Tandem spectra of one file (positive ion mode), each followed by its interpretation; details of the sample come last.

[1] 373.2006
187.1116 999 C13H15O+
373.2004 262 precursor
269.1898 92 C19H25O+
188.1150 84
199.1116 55 C14H15O+
111.0440 53 C6H7O2+
101.0597 49 C5H9O2+
129.0545 45 C6H9O3+
227.1431 39
147.0650 31
227.2004 29
209.1895 24
213.1272 23
191.1793 21
ID: Ion C22H29O5+, likely [M+H]+ of C22H28O5; structure open. Likely class: Prenol lipids. Observed at 383 s.

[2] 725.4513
227.1275 999 C12H19O4+
125.0960 707 C8H13O+
189.1121 526 C9H17O4+
97.1011 418 C7H13+
293.2107 375 C18H29O3+
275.2003 293 C18H27O2+
537.3441 285
107.0855 269 C8H11+
83.0856 200 C6H11+
707.4376 199 C38H56FN8O4+ (loss of H2O)
415.2326 194
109.1012 191 C8H13+
81.0698 181 C6H9+
95.0854 167 C7H11+
ID: Formula C38H57FN8O5 ([M+H]+), rings plus double bonds: 14. No structure assigned. Observed at 388 s.

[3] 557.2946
227.1276 999 C12H19O4+
189.1120 952 C9H17O4+
125.0960 947 C8H13O+
97.1011 655 C7H13+
83.0854 586 C6H11+
557.2972 532 precursor
175.0964 399 C8H15O4+
143.0702 359 C7H11O3+
153.0908 322 C9H13O2+
213.1118 312 C11H17O4+
369.1902 311 C19H29O7+
245.1378 267 C12H21O5+
111.0804 267 C7H11O+
539.2837 243 C28H43O10+ (loss of H2O)
ID: Composition C28H45O11+; not identified further. Observed at 325 s.

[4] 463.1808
331.1382 999 C15H23O8+
203.0912 816 C9H15O5+
317.1227 694 C14H21O8+
185.0808 550 C9H13O4+
129.0545 530 C6H9O3+
111.0440 515 C6H7O2+
101.0597 386 C5H9O2+
147.0650 275 C6H11O4+
189.0756 237 C8H13O5+
115.0389 217 C5H7O3+
87.0440 124 C4H7O2+
83.0490 110 C5H7O+
332.1405 90
99.0442 90 C5H7O2+
ID: Composition C20H31O12+; not identified further. Observed at 233 s.

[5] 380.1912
345.1541 999 C16H25O8+ (loss of H2O + NH3)
213.1118 612 C11H17O4+
231.1224 555 C11H19O5+
175.0965 443 C8H15O4+
181.0495 235 C9H9O4+
83.0854 230 C6H11+
115.0389 206 C5H7O3+
111.0803 203 C7H11O+
189.0756 193 C8H13O5+
173.0808 181 C8H13O4+
307.1508 158
87.0440 150 C4H7O2+
157.0861 141 C8H13O3+
346.1574 133
ID: Ion C16H30NO9+, likely [M+NH4]+ of C16H26O9; structure open. Observed at 220 s.

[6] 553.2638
181.0494 999 C9H9O4+
535.3278 161
135.1167 144 C10H15+
211.1690 120 C13H23O2+
109.1010 110 C8H13+
199.0600 101 C9H11O5+
137.0595 87 C8H9O2+
193.1586 86 C13H21O+
140.0681 81
167.0701 65 C9H11O3+
175.1479 62 C13H19+
309.1653 60
267.1566 59
125.0960 57 C8H13O+
ID: Ion C28H41O11+, likely [M+H]+ of C28H40O11; structure open. Observed at 261 s.
Chance of each structure for C28H40O11 [M+H]+: COc1cc(C(=O)OCC2OC(OC(C)CCC3C(C)=CC(=O)CC3(C)C)C(O)C(O)C2O)cc(OC)c1O (in silico): 0.13; not listed: 0.87

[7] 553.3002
553.2979 999 precursor
153.0909 904 C9H13O2+
139.0753 529 C8H11O2+
125.0960 452 C8H13O+
189.1120 442 C9H17O4+
227.1274 401 C12H19O4+
97.1012 350 C7H13+
365.1951 320 C20H29O6+
83.0855 303 C6H11+
175.0966 217 C8H15O4+
379.2108 194 C21H31O6+
535.2872 180
213.1118 177 C11H17O4+
111.0804 143 C7H11O+
ID: Tentative composition C29H45O10+. This ion alone may not settle the call. Observed at 337 s.

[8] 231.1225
231.1213 999 precursor
83.0854 742 C6H11+
175.0963 739 C8H15O4+ (loss of C3H4O)
111.0803 448 C7H11O+
157.0859 227 C8H13O3+ (loss of C3H6O2)
213.1111 190 C11H17O4+ (loss of H2O)
55.0545 117 C4H7+
69.0699 107 C5H9+
57.0337 106
129.0909 100 C7H13O2+
139.0752 78 C8H11O2+ (loss of C3H8O3)
93.0698 60 C7H9+
95.0854 49 C7H11+
173.0955 41
ID: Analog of Suberyl glycine (O=C(O)CCCCCCC(=O)NCC(=O)O); mass difference -0.9952, +CH -N. Formula C11H18O5, [M+H]+. The scaffold is a hypothesis. Observed at 230 s.

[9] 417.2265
353.2108 999 C23H29O3+ (loss of CH2O2 + H2O)
167.0702 551 C9H11O3+
417.2249 387 precursor
173.1323 305 C13H17+
325.2161 275 C22H29O2+ (loss of C2H4O4)
95.0855 216 C7H11+
181.0494 207 C9H9O4+
307.2054 207 C22H27O+
371.2212 192 C23H31O4+ (loss of CH2O2)
125.0960 182 C8H13O+
121.1011 178 C9H13+
354.2145 162
107.0855 135 C8H11+
97.1012 132 C7H13+
ID: Composition C24H33O6+; not identified further. Observed at 319 s.

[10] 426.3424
89.0597 999 C4H9O2+
133.0859 479 C6H13O3+
71.0856 359 C5H11+
409.3155 274 C21H45O7+ (loss of NH3)
85.1012 218 C6H13+
57.0701 185 C4H9+
177.1121 162 C8H17O4+
283.1754 144 C12H27O7+
81.0698 82 C6H9+
215.2008 81 C13H27O2+
109.1012 65 C8H13+
69.0699 64 C5H9+
95.0856 60 C7H11+
83.0853 54 C6H11+
ID: Ion C21H48NO7+, likely [M+NH4]+ of C21H44O7; structure open. Observed at 369 s.
Chance of each structure for C21H44O7 [M+NH4]+: CCCCCCCCCOCCOCCOCCOCCOCCOCCO: 0.30; not listed: 0.70

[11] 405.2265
203.1065 999 C13H15O2+
405.2249 476 precursor
387.2162 456 C23H31O5+ (loss of H2O)
185.0959 351 C13H13O+
267.1741 114 C19H23O+
203.0715 93
137.0596 90 C8H9O2+
204.1099 82
388.2201 76
179.0701 74 C10H11O3+
285.1841 60 C19H25O2+
371.2061 59
167.0700 55 C9H11O3+
149.0591 54 C9H9O2+
ID: Composition C23H33O6+; not identified further. Observed at 271 s.

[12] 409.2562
409.2565 999 precursor
227.1275 177 C12H19O4+
163.1115 125 C11H15O+
57.0702 107 C4H9+
257.0442 86
135.1167 67 C10H15+
95.0854 65 C7H11+
127.1115 56 C8H15O+
107.0854 54 C8H11+
125.0960 53 C8H13O+
81.0698 48 C6H9+
145.1012 47 C11H13+
109.1011 47 C8H13+
71.0855 44 C5H11+
ID: Ion C21H38NaO6+, likely [M+Na]+ of C21H38O6; structure open. Likely class: Fatty Acyls. This ion alone may not settle the call. Observed at 397 s.

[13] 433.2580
327.2314 999 C22H31O2+
415.2474 930 C25H35O5+ (loss of H2O)
387.2526 710 C24H35O4+ (loss of CH2O2)
355.2263 452 C23H31O3+ (loss of C2H6O3)
341.2470 414 C23H33O2+ (loss of C2H4O4)
309.2208 320 C22H29O+
281.2262 298 C21H29+
433.2532 228 precursor
416.2504 164
337.2159 164 C23H29O2+ (loss of C2H8O4)
193.1223 164 C12H17O2+
373.2373 153 C23H33O4+ (loss of C2H4O2)
369.2422 145 C24H33O3+ (loss of CH2O2 + H2O)
121.1011 145 C9H13+
ID: Composition C25H37O6+; not identified further. Observed at 378 s.

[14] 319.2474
301.2372 999 C17H33O4+ (loss of H2O)
101.0598 258 C5H9O2+
71.0492 252 C4H7O+
83.0491 209 C5H7O+
57.0702 170 C4H9+
71.0856 147 C5H11+
95.0855 132 C7H11+
119.0702 120 C5H11O3+
109.1011 116 C8H13+
183.1743 115 C12H23O+
85.1012 111 C6H13+
302.2406 88
81.0699 65 C6H9+
83.0855 60 C6H11+
ID: Ion C17H35O5+, likely [M+H]+ of C17H34O5; structure open. Likely class: Fatty Acyls. Observed at 371 s.
Chance of each structure for C17H34O5 [M+H]+: [3-hydroxy-2,2-bis(hydroxymethyl)propyl] dodecanoate, CCCCCCCCCCCC(=O)OCC(CO)(CO)CO: 0.33; not listed: 0.67

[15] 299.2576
57.0701 999 C4H9+
95.0854 861 C7H11+
83.0855 836 C6H11+
81.0699 794 C6H9+
97.1012 794 C7H13+
71.0856 693 C5H11+
69.0699 675 C5H9+
109.1011 579 C8H13+
299.2560 550 precursor
67.0543 421 C5H7+
111.1167 358 C8H15+
123.1167 353 C9H15+
141.1273 320 C9H17O+
263.2365 311 C18H31O+ (loss of 2 H2O)
ID: [M+H-H2O]+ of 9,10-Dihydroxystearic acid (C18H36O4); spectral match. CCCCCCCCC(O)C(O)CCCCCCCC(=O)O Lipid shorthand: FA 18:0;O2. The spectrum does not place double bonds or branches. Observed at 442 s.

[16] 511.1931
511.1922 999 precursor
348.1328 92 C20H21NaO4+•
349.1396 86 C20H22NaO4+
137.0595 50 C8H9O2+
167.0704 42 C9H11O3+
185.0419 31 C6H10NaO5+
140.0682 29
319.0928 28 C18H16NaO4+
89.0598 25 C4H9O2+
99.0439 25 C5H7O2+
125.0960 22 C8H13O+
107.0852 17 C8H11+
123.0424 15 C5H8NaO2+
493.2731 15
ID: Ion C26H32NaO9+, likely [M+Na]+ of C26H32O9; structure open. Observed at 249 s.

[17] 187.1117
187.1116 999 precursor
145.0647 225 C10H9O+ (loss of C3H6)
123.0804 100 C8H11O+ (loss of C5H4)
159.0804 66 C11H11O+ (loss of C2H4)
133.0648 46 C9H9O+ (loss of C4H6)
81.0699 42 C6H9+
107.0491 37 C7H7O+ (loss of C6H8)
159.1167 37 C12H15+ (loss of CO)
88.0215 33
95.0855 30 C7H11+ (loss of C6H4O)
151.0752 29
141.0909 28
145.1010 19 C11H13+ (loss of C2H2O)
169.0858 19
ID: Composition C13H15O+; not identified further. Observed at 214 s.

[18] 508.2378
345.1540 999 C16H25O8+
185.0808 833 C9H13O4+
199.0963 739 C10H15O4+
203.0911 355 C9H15O5+
217.1067 351 C10H17O5+
327.1434 343 C16H23O7+
143.0702 326 C7H11O3+
331.1384 270 C15H23O8+
111.0439 252 C6H7O2+
129.0545 213 C6H9O3+
101.0597 145 C5H9O2+
161.0809 144 C7H13O4+
165.0908 142 C10H13O2+
147.0651 90 C6H11O4+
ID: Ion C22H38NO12+, likely [M+NH4]+ of C22H34O12; structure open. Observed at 255 s.

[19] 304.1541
182.1175 999 C10H16NO2+
304.1540 776 precursor
113.0596 397
82.0651 93 C5H8N+
183.1208 55
105.0334 55 C7H5O+
137.0597 50
150.0912 49 C9H12NO+
108.0807 22 C7H10N+
119.0491 19 C8H7O+
69.0335 14
93.0696 12
151.0755 12
114.0628 12
ID: Level 3: C17H21NO4 | [M+H]+ | Cocaine or isomer | O=C(OC)C1C(OC(=O)c2ccccc2)CC2CCC1N2C. (Benzenoids > Benzene and substituted derivatives). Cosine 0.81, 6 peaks. Observed at 197 s.

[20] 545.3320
227.1275 999 C12H19O4+
213.1119 843 C11H17O4+
189.1120 789 C9H17O4+
371.2422 729 C20H35O6+
357.2265 725 C19H33O6+
125.0960 718 C8H13O+
175.0964 667 C8H15O4+
83.0855 612 C6H11+
383.2060 583 C20H31O7+
527.3205 560 C28H47O9+ (loss of H2O)
57.0702 549 C4H9+
97.1012 491 C7H13+
127.1117 405 C8H15O+
111.0804 392 C7H11O+
ID: Composition C28H49O10+; not identified further. Observed at 406 s.

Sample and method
Source given for the study: built environment
Mass spectrometer: Q Exactive
This injection: setting: research building; surface location: couch_Rarmrest; material: wood surface swab; extract: 50% ethanol; method: C18 positive ESI Q Exactive Plus
Project: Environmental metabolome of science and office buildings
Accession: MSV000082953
